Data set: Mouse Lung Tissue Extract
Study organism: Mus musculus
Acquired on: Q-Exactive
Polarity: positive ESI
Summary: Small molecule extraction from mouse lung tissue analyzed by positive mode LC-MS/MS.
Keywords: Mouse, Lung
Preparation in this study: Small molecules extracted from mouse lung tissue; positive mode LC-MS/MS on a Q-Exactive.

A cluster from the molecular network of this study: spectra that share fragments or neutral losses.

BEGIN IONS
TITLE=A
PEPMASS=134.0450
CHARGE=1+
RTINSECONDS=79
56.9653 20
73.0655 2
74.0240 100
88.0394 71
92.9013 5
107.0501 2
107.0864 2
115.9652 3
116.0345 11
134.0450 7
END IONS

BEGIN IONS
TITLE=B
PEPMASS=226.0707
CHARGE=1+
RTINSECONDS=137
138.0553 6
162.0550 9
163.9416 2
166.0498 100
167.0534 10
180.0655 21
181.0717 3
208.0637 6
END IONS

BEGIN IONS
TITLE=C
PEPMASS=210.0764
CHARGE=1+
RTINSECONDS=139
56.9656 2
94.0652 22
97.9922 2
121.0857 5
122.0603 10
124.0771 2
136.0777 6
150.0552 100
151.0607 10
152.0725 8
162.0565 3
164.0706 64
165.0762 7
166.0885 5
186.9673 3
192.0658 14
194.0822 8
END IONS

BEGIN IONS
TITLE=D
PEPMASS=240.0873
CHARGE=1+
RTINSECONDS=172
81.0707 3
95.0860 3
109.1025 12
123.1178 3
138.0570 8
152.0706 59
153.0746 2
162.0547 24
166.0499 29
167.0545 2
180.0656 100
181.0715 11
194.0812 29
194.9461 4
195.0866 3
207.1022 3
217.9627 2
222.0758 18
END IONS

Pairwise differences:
C vs A: delta m/z 76.0315, +C6H4
B vs C: delta m/z 15.9943, +O
D vs B: delta m/z 14.0166, +CH2

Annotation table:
A: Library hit: Aspartic acid; C4H7NO4; [M+H]+; NC(CC(=O)O)C(=O)O.
C: Ion formula C10H12NO4+; adduct and structure open.
B: Likely formula C10H11NO5 ([M+H]+, ion C10H12NO5+).
D: Ion formula C11H14NO5+; adduct and structure open.
